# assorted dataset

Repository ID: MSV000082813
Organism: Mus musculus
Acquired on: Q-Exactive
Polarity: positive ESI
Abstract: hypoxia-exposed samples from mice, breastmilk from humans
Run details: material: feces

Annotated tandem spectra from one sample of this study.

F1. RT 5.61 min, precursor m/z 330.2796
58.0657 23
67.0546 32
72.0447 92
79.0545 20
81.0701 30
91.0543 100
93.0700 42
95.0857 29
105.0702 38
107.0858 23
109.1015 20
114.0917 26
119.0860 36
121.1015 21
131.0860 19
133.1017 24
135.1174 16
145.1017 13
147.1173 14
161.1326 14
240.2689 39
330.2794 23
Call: The ion is C22H36NO+. Confidence 0.99.
Annotated peaks: 330.2794: C22H36NO+ precursor | 161.1326: C12H17+ | 147.1173: C11H15+ | 145.1017: C11H13+ | 135.1174: C10H15+ | 133.1017: C10H13+ | 131.0860: C10H11+ | 121.1015: C9H13+ | 119.0860: C9H11+ | 114.0917: C6H12NO+ | 109.1015: C8H13+ | 107.0858: C8H11+ | 105.0702: C8H9+ | 95.0857: C7H11+ | 93.0700: C7H9+ | 91.0543: C7H7+ | 81.0701: C6H9+ | 79.0545: C6H7+ | 72.0447: C3H6NO+ | 67.0546: C5H7+ | 58.0657: C3H8N+

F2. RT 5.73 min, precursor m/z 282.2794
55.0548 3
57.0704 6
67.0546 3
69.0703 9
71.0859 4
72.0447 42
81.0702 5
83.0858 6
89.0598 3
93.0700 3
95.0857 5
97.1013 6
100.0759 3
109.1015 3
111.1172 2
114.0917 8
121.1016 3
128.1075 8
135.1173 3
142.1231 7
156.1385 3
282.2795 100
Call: The ion is C18H36NO+. Likely class: Fatty Acyls. Confidence 1.00.
Annotated peaks: 282.2795: C18H36NO+ precursor | 156.1385: C9H18NO+ | 142.1231: C8H16NO+ | 135.1173: C10H15+ | 128.1075: C7H14NO+ | 121.1016: C9H13+ | 114.0917: C6H12NO+ | 111.1172: C8H15+ | 109.1015: C8H13+ | 100.0759: C5H10NO+ | 97.1013: C7H13+ | 95.0857: C7H11+ | 93.0700: C7H9+ | 83.0858: C6H11+ | 81.0702: C6H9+ | 72.0447: C3H6NO+ | 71.0859: C5H11+ | 69.0703: C5H9+ | 67.0546: C5H7+ | 57.0704: C4H9+ | 55.0548: C4H7+

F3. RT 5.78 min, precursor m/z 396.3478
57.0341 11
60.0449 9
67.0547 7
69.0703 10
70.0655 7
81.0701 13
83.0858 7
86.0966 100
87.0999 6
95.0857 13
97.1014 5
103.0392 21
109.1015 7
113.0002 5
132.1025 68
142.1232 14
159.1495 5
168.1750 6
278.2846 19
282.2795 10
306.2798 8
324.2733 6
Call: Likely formula C24H45NO3 ([M+H]+, ion C24H46NO3+). Likely class: Carboxylic acids and derivatives. Confidence 0.89.
Annotated peaks: 306.2798: C20H36NO+ loss of C4H10O2 | 282.2795: C18H36NO+ | 278.2846: C19H36N+ | 168.1750: C11H22N+ | 142.1232: C8H16NO+ | 132.1025: C6H14NO2+ | 109.1015: C8H13+ | 103.0392: C4H7O3+ | 97.1014: C7H13+ | 95.0857: C7H11+ | 86.0966: C5H12N+ | 83.0858: C6H11+ | 81.0701: C6H9+ | 70.0655: C4H8N+ | 69.0703: C5H9+ | 67.0547: C5H7+ | 60.0449: C2H6NO+ | 57.0341: C3H5O+

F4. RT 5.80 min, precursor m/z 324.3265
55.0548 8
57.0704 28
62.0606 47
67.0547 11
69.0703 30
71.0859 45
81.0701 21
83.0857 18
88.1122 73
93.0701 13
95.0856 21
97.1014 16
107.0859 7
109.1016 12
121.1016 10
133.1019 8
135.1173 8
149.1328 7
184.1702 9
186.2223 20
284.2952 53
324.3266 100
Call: The ion is C21H42NO+. Likely class: Fatty Acyls. Confidence 1.00.
Annotated peaks: 324.3266: C21H42NO+ precursor | 284.2952: C18H38NO+ loss of C3H4 | 186.2223: C12H28N+ | 184.1702: C11H22NO+ | 149.1328: C11H17+ | 135.1173: C10H15+ | 133.1019: C10H13+ | 121.1016: C9H13+ | 109.1016: C8H13+ | 107.0859: C8H11+ | 97.1014: C7H13+ | 95.0856: C7H11+ | 93.0701: C7H9+ | 88.1122: C5H14N+ | 83.0857: C6H11+ | 81.0701: C6H9+ | 71.0859: C5H11+ | 69.0703: C5H9+ | 67.0547: C5H7+ | 62.0606: C2H8NO+ | 57.0704: C4H9+ | 55.0548: C4H7+

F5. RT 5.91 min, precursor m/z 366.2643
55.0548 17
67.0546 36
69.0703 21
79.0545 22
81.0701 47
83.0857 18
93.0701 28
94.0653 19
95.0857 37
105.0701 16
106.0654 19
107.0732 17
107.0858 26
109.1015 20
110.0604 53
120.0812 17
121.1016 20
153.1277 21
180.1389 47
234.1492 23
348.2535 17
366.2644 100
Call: The ion is C21H36NO4+. Confidence 1.00.
Annotated peaks: 366.2644: C21H36NO4+ precursor | 348.2535: C21H34NO3+ loss of H2O | 234.1492: C14H20NO2+ | 180.1389: C11H18NO+ | 153.1277: C10H17O+ | 121.1016: C9H13+ | 120.0812: C8H10N+ | 110.0604: C6H8NO+ | 109.1015: C8H13+ | 107.0858: C8H11+ | 107.0732: C7H9N+• | 106.0654: C7H8N+ | 105.0701: C8H9+ | 95.0857: C7H11+ | 94.0653: C6H8N+ | 93.0701: C7H9+ | 83.0857: C6H11+ | 81.0701: C6H9+ | 79.0545: C6H7+ | 69.0703: C5H9+ | 67.0546: C5H7+ | 55.0548: C4H7+

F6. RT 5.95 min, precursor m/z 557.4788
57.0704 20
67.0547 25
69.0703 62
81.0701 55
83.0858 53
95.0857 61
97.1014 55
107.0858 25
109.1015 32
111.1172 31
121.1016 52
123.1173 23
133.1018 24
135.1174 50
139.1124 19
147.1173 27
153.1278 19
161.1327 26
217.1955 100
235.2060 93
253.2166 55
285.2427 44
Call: Best formula C33H64O6 as [M+H]+; not identified further.
Annotated peaks: 285.2427: C17H33O3+ | 253.2166: C16H29O2+ | 235.2060: C16H27O+ | 217.1955: C16H25+ | 161.1327: C12H17+ | 153.1278: C10H17O+ | 147.1173: C11H15+ | 139.1124: C9H15O+ | 135.1174: C10H15+ | 133.1018: C10H13+ | 123.1173: C9H15+ | 121.1016: C9H13+ | 111.1172: C8H15+ | 109.1015: C8H13+ | 107.0858: C8H11+ | 97.1014: C7H13+ | 95.0857: C7H11+ | 83.0858: C6H11+ | 81.0701: C6H9+ | 69.0703: C5H9+ | 67.0547: C5H7+ | 57.0704: C4H9+

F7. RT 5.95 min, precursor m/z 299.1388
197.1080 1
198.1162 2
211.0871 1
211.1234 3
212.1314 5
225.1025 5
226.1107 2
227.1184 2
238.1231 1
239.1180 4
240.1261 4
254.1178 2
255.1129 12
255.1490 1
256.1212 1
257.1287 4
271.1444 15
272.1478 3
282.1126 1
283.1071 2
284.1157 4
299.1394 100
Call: Ion formula probably C17H19N2O3+. Confidence 0.52.
Annotated peaks: 299.1394: C17H19N2O3+ precursor | 284.1157: C16H16N2O3+• | 282.1126: C17H16NO3+ loss of NH3 | 271.1444: C16H19N2O2+ loss of CO | 257.1287: C15H17N2O2+ loss of C2H2O | 255.1490: C16H19N2O+ loss of CO2 | 255.1129: C15H15N2O2+ loss of C2H4O | 254.1178: C16H16NO2+ loss of CH3NO | 240.1261: C15H16N2O+• | 239.1180: C15H15N2O+ loss of C2H4O2 | 238.1231: C16H16NO+ loss of CH3NO2 | 227.1184: C14H15N2O+ loss of C3H4O2 | 226.1107: C14H14N2O+• | 225.1025: C14H13N2O+ loss of C3H6O2 | 212.1314: C14H16N2+• | 211.1234: C14H15N2+ loss of C3H4O3 | 211.0871: C13H11N2O+ loss of C4H8O2 | 198.1162: C13H14N2+• | 197.1080: C13H13N2+

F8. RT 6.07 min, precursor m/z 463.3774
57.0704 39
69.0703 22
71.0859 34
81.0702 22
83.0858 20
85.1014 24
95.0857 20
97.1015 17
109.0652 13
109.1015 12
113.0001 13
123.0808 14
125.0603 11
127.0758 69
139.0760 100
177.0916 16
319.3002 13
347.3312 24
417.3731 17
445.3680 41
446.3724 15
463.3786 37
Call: The ion is C29H51O4+. Confidence 0.98.
Annotated peaks: 463.3786: C29H51O4+ precursor | 445.3680: C29H49O3+ loss of H2O | 417.3731: C28H49O2+ loss of CH2O2 | 347.3312: C24H43O+ | 319.3002: C22H39O+ | 177.0916: C11H13O2+ | 139.0760: C8H11O2+ | 127.0758: C7H11O2+ | 125.0603: C7H9O2+ | 123.0808: C8H11O+ | 109.1015: C8H13+ | 109.0652: C7H9O+ | 97.1015: C7H13+ | 95.0857: C7H11+ | 85.1014: C6H13+ | 83.0858: C6H11+ | 81.0702: C6H9+ | 71.0859: C5H11+ | 69.0703: C5H9+ | 57.0704: C4H9+

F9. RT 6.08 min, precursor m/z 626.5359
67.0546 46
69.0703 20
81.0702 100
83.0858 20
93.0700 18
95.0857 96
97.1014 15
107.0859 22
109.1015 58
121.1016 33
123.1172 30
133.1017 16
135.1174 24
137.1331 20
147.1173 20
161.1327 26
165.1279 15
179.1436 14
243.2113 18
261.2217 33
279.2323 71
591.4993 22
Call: Likely formula C37H68O6 ([M+NH4]+, ion C37H72NO6+). Confidence 0.97.
Annotated peaks: 591.4993: C37H67O5+ loss of H2O + NH3 | 279.2323: C18H31O2+ | 261.2217: C18H29O+ | 243.2113: C18H27+ | 179.1436: C12H19O+ | 165.1279: C11H17O+ | 161.1327: C12H17+ | 147.1173: C11H15+ | 137.1331: C10H17+ | 135.1174: C10H15+ | 133.1017: C10H13+ | 123.1172: C9H15+ | 121.1016: C9H13+ | 109.1015: C8H13+ | 107.0859: C8H11+ | 97.1014: C7H13+ | 95.0857: C7H11+ | 93.0700: C7H9+ | 83.0858: C6H11+ | 81.0702: C6H9+ | 69.0703: C5H9+ | 67.0546: C5H7+
Candidates for C37H68O6 [M+NH4]+, with the chance of each: CCCCCCC(O)CC=CCCCCCCCC(=O)OCOC(=O)CCCCCCCC=CCC(O)CCCCCC: 9% | CCCCCC=CCC(O)CCCCCCCCC(=O)OCOC(=O)CCCCCCCCC(O)CC=CCCCCC: 5% | something else: 86%

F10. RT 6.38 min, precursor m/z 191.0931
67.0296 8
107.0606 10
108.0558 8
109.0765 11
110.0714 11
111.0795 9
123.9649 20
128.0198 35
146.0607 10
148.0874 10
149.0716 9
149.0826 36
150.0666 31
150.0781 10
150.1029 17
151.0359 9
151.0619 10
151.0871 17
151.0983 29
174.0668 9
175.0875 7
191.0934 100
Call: The ion is C9H11N4O+. This ion alone may not settle the call. Confidence 0.93.
Annotated peaks: 191.0934: C9H11N4O+ precursor | 174.0668: C9H8N3O+ loss of NH3 | 151.0871: C8H11N2O+ loss of CN2 | 151.0619: C6H7N4O+ loss of C3H4 | 150.0666: C7H8N3O+ loss of C2H3N | 149.0826: C7H9N4+ loss of C2H2O | 149.0716: C8H9N2O+ loss of CH2N2 | 148.0874: C8H10N3+ loss of HNCO | 110.0714: C5H8N3+ loss of C4H3NO | 109.0765: C6H9N2+ loss of C3H2N2O | 108.0558: C5H6N3+ loss of C4H5NO | 107.0606: C6H7N2+ loss of C3H4N2O | 67.0296: C3H3N2+

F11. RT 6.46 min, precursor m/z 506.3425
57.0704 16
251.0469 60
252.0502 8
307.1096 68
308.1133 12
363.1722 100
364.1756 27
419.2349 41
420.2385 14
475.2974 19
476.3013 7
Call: Unassigned.

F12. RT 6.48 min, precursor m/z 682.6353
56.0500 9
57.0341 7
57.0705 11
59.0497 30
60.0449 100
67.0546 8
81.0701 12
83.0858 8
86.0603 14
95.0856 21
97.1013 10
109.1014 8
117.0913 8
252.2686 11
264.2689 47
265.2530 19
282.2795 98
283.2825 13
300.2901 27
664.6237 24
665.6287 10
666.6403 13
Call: The ion is C42H84NO5+. Likely class: Sphingolipids. Confidence 0.98.
Annotated peaks: 664.6237: C42H82NO4+ loss of H2O | 300.2901: C18H38NO2+ | 282.2795: C18H36NO+ | 265.2530: C18H33O+ | 264.2689: C18H34N+ | 252.2686: C17H34N+ | 117.0913: C6H13O2+ | 109.1014: C8H13+ | 97.1013: C7H13+ | 95.0856: C7H11+ | 86.0603: C4H8NO+ | 83.0858: C6H11+ | 81.0701: C6H9+ | 67.0546: C5H7+ | 60.0449: C2H6NO+ | 59.0497: C3H7O+ | 57.0705: C4H9+ | 57.0341: C3H5O+ | 56.0500: C3H6N+

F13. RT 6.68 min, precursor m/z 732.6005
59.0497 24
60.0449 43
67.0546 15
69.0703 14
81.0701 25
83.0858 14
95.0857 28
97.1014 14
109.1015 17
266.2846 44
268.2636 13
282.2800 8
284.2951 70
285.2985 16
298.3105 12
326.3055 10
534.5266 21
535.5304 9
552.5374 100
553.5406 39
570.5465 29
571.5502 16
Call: Lipid HexCer 35:0;O3 (C41H81NO9, [M+H]+); chains and positions are not fixed. Confidence 0.95.
Annotated peaks: 570.5465: C35H72NO4+ | 552.5374: C35H70NO3+ | 534.5266: C35H68NO2+ | 326.3055: C20H40NO2+ | 298.3105: C19H40NO+ | 284.2951: C18H38NO+ | 282.2800: C18H36NO+ | 268.2636: C17H34NO+ | 266.2846: C18H36N+ | 109.1015: C8H13+ | 97.1014: C7H13+ | 95.0857: C7H11+ | 83.0858: C6H11+ | 81.0701: C6H9+ | 69.0703: C5H9+ | 67.0546: C5H7+ | 60.0449: C2H6NO+ | 59.0497: C3H7O+

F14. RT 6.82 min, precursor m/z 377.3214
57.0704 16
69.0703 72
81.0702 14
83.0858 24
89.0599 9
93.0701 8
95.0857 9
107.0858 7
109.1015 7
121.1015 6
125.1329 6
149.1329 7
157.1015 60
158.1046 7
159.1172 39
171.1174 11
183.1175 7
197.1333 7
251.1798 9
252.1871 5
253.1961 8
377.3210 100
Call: The ion is C28H41+. Confidence 0.99.
Annotated peaks: 377.3210: C28H41+ precursor | 253.1961: C19H25+ | 251.1798: C19H23+ | 197.1333: C15H17+ | 183.1175: C14H15+ | 171.1174: C13H15+ | 159.1172: C12H15+ | 157.1015: C12H13+ | 149.1329: C11H17+ | 125.1329: C9H17+ | 121.1015: C9H13+ | 109.1015: C8H13+ | 107.0858: C8H11+ | 95.0857: C7H11+ | 93.0701: C7H9+ | 83.0858: C6H11+ | 81.0702: C6H9+ | 69.0703: C5H9+ | 57.0704: C4H9+
Candidates for C28H44O2 [M+H-2H2O]+, with the chance of each: CC1=C(C=CC2=CCCC3(C)C2CCC3C(C)C=CC(C)C(C)C)CC(O)CC1O: 6% | CC(C)C(C)C=CC(C)C1CCC2C3=C(CCC21C)C1(C)CCC(O)CC1(O)C=C3 (in silico): 5% | something else: 89%

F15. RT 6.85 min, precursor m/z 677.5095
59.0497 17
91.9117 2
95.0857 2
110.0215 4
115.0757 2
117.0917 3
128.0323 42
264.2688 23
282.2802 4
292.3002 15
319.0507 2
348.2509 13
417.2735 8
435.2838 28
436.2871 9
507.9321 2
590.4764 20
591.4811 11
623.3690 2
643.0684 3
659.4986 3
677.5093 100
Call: Likely formula C37H70N2O7 ([M+Na]+, ion C37H70N2NaO7+). Likely class: Carboxylic acids and derivatives. Confidence 0.94.
Annotated peaks: 677.5093: C37H70N2NaO7+ precursor | 659.4986: C37H68N2NaO6+ loss of H2O | 590.4764: C34H65NNaO5+ loss of C3H5NO2 | 435.2838: C22H40N2NaO5+ | 417.2735: C22H38N2NaO4+ | 348.2509: C19H35NNaO3+ | 292.3002: C20H38N+ | 282.2802: C18H36NO+ | 264.2688: C18H34N+ | 128.0323: C3H7NNaO3+ | 117.0917: C6H13O2+ | 115.0757: C6H11O2+ | 110.0215: C3H5NNaO2+ | 95.0857: C7H11+ | 59.0497: C3H7O+
Candidates for C37H70N2O7 [M+Na]+, with the chance of each: CC(C)CCCCCCCCCCCC(=O)OC(CCCCCCCCCCCC(C)C)CC(=O)NCC(=O)NC(CO)C(=O)O: 30% | NAGlySer 15:0/17:0, CCCCCCCCCCCCCCC(=O)OC(CCCCCCCC)CCCCCCCC(=O)NCC(=O)NC(CO)C(=O)O: 16% | CCCC(C)CCCCCCCCCC(CC(=O)NCC(=O)NC(CO)C(=O)O)OC(=O)CCCCCCCCCCCC(C)C: 5% | something else: 49%

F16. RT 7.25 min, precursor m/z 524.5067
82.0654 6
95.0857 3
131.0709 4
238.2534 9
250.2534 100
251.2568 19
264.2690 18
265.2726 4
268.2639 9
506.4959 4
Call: Likely formula C33H65NO3 ([M+H]+, ion C33H66NO3+). Likely class: Sphingolipids. Confidence 0.97.
Annotated peaks: 506.4959: C33H64NO2+ loss of H2O | 268.2639: C17H34NO+ | 264.2690: C18H34N+ | 250.2534: C17H32N+ | 238.2534: C16H32N+ | 131.0709: C6H11O3+ | 82.0654: C5H8N+

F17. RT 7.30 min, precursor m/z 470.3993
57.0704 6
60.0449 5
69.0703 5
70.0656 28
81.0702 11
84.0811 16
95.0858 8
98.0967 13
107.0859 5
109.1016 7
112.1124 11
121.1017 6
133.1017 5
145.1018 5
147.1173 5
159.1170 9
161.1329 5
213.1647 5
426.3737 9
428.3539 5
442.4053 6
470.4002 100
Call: Ion formula probably C31H52NO2+. Confidence 0.74.
Annotated peaks: 470.4002: C31H52NO2+ precursor | 442.4053: C30H52NO+ loss of CO | 428.3539: C28H46NO2+ loss of C3H6 | 426.3737: C29H48NO+ loss of C2H4O | 213.1647: C16H21+ | 161.1329: C12H17+ | 159.1170: C12H15+ | 147.1173: C11H15+ | 145.1018: C11H13+ | 133.1017: C10H13+ | 121.1017: C9H13+ | 112.1124: C7H14N+ | 109.1016: C8H13+ | 107.0859: C8H11+ | 98.0967: C6H12N+ | 95.0858: C7H11+ | 84.0811: C5H10N+ | 81.0702: C6H9+ | 70.0656: C4H8N+ | 69.0703: C5H9+ | 60.0449: C2H6NO+ | 57.0704: C4H9+

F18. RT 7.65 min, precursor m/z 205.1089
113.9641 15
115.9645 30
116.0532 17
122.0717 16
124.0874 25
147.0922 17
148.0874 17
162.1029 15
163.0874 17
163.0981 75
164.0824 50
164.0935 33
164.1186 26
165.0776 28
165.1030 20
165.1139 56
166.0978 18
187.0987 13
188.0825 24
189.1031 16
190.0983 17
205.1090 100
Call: Formula only (level 4): ion C10H13N4O+; adduct uncertain.
Annotated peaks: 205.1090: C10H13N4O+ precursor | 188.0825: C10H10N3O+ loss of NH3 | 187.0987: C10H11N4+ loss of H2O | 166.0978: C8H12N3O+ loss of C2HN | 165.1030: C9H13N2O+ loss of CN2 | 165.0776: C7H9N4O+ loss of C3H4 | 164.0824: C8H10N3O+ loss of C2H3N | 163.0981: C8H11N4+ loss of C2H2O | 163.0874: C9H11N2O+ loss of CH2N2 | 162.1029: C9H12N3+ loss of HNCO | 148.0874: C8H10N3+ loss of C2H3NO | 147.0922: C9H11N2+ loss of CH2N2O | 124.0874: C6H10N3+ loss of C4H3NO | 122.0717: C6H8N3+ loss of C4H5NO

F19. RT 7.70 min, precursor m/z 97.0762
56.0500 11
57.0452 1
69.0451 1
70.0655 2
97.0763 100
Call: The ion is C5H9N2+. Likely class: Azoles. Confidence 1.00.
Annotated peaks: 97.0763: C5H9N2+ precursor | 70.0655: C4H8N+ loss of HCN | 69.0451: C3H5N2+ loss of C2H4 | 57.0452: C2H5N2+ loss of C3H4 | 56.0500: C3H6N+ loss of C2H3N
